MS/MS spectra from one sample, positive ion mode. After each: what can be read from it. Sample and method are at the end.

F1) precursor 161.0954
51.0244 [21]; 53.0418 [27]; 55.0211 [18]; 69.0340 [8]; 77.0402 [16]; 91.0586 [30]; 103.0559 [15]; 105.0711 [62]; 115.0550 [85] (C9H7+ (C2H6O lost)); 116.0624 [37] (C9H8+•); 117.0697 [63] (C9H9+ (C2H4O lost)); 119.0860 [26] (C9H11+ (C2H2O lost)); 121.0653 [342] (C8H9O+ (C3H4 lost)); 127.0514 [16]; 128.0621 [123] (C10H8+•); 129.0682 [15]; 131.0493 [253] (C9H7O+ (C2H6 lost)); 131.0888 [22]; 132.0547 [26]; 133.0658 [41]; 133.1011 [161] (C10H13+ (CO lost)); 141.0758 [8]; 143.0848 [27] (C11H11+ (H2O lost)); 144.0599 [26]; 145.0650 [156] (C10H9O+ (CH4 lost)); 146.0711 [266]; 155.0539 [13]; 161.0958 [1000] (precursor)
-> Ion formula C11H13O+; adduct and structure open. tR 2.6 min.

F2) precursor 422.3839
89.0598 [27]; 133.0859 [54]; 151.0957 [215] (C6H15O4+); 257.2484 [24]; 303.1474 [130]; 303.2755 [21]; 319.2827 [1000] (C18H39O4+); 387.3224 [23]; 405.3569 [351] (C23H49O5+ (NH3 lost)); 422.3827 [324] (precursor)
-> Likely formula C23H48O5 ([M+NH4]+, ion C23H52NO5+). Likely class: Organooxygen compounds. tR 2.8 min.

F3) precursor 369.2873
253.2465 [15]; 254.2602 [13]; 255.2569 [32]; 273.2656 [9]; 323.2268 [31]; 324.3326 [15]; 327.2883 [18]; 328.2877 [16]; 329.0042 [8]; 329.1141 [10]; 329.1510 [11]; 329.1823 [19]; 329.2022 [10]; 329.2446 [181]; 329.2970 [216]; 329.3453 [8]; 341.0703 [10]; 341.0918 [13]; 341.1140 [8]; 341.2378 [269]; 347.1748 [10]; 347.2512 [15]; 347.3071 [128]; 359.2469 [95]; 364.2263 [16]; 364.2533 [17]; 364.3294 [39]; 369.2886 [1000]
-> Unassigned. tR 3.2 min.

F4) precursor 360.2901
117.0702 [60] (C9H9+); 119.0858 [81] (C9H11+); 121.1020 [53]; 129.0705 [49] (C10H9+); 131.0845 [156] (C10H11+); 133.1005 [110] (C10H13+); 135.1164 [56] (C10H15+); 143.0848 [51] (C11H11+); 145.1012 [120] (C11H13+); 147.1172 [85] (C11H15+); 157.1009 [51] (C12H13+); 159.1161 [96] (C12H15+); 161.1324 [91] (C12H17+); 163.0747 [331] (C10H11O2+); 169.1015 [49] (C13H13+); 171.1167 [66] (C13H15+); 173.1308 [87]; 175.1470 [51] (C13H19+); 187.1473 [58] (C14H19+); 201.1633 [56] (C15H21+); 221.1468 [49]; 238.1552 [53]; 293.2256 [50] (C22H29+ (CH9NO2 lost)); 301.1389 [52]; 311.2388 [54]; 343.1533 [46]; 343.2643 [113] (C23H35O2+ (NH3 lost)); 360.2898 [1000] (precursor)
-> Tentative composition C23H38NO2+. tR 3.7 min.

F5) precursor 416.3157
57.0713 [36]; 88.1127 [33]; 119.0872 [47]; 120.0897 [29]; 133.0663 [33]; 135.0801 [762] (C9H11O+); 147.1157 [65] (C11H15+); 163.1121 [29]; 175.0132 [27]; 175.1084 [47]; 191.1422 [386] (C13H19O+); 193.1212 [271] (C12H17O2+); 247.2057 [137] (C17H27O+); 249.1828 [145]; 255.1943 [39] (C15H27O3+); 273.2089 [24]; 287.1627 [465] (C18H23O3+); 343.2269 [675] (C22H31O3+ (C4H11N lost)); 349.3144 [65]; 367.3522 [25]; 381.2563 [37]; 381.3188 [70]; 381.3740 [24]; 385.3369 [58]; 399.1829 [37]; 399.2534 [51]; 399.3441 [319]; 416.3132 [1000] (precursor)
-> Ion formula C26H42NO3+; adduct and structure open. Likely class: Benzene and substituted derivatives. tR 4.3 min.
Ranked candidates for C26H38O3 [M+NH4]+: CC(C)(C)c1ccc(OCCCOCCCOc2ccc(C(C)(C)C)cc2)cc1 (in silico): 0.11; something else: 0.89

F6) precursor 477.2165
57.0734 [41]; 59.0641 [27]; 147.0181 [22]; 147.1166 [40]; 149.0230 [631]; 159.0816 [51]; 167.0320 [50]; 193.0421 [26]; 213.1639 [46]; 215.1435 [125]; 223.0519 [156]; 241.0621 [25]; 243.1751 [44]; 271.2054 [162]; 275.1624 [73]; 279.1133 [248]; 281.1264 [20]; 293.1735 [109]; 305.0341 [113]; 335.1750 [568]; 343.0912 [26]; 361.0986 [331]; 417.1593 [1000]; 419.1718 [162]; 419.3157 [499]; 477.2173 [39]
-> No confident match or formula. tR 4.6 min.

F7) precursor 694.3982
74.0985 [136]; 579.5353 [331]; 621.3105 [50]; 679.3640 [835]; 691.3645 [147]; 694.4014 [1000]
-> Unknown. tR 4.7 min.

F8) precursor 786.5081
184.0736 [32]; 313.2737 [17]; 599.5009 [106] (C39H67O4+); 601.5184 [231] (C39H69O4+); 645.4879 [763] (C43H65O4+); 721.5853 [105]; 728.5311 [16]; 730.5386 [390]; 771.5245 [24]; 786.5104 [1000] (precursor)
-> Level 3: PE 40:9 | C45H72NO8P | [M+H]+. tR 5.4 min.

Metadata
Source: Mus musculus
Method: QTOF positive mode
Sex: female
Time: 1 year old
Material: retinal tissue
Data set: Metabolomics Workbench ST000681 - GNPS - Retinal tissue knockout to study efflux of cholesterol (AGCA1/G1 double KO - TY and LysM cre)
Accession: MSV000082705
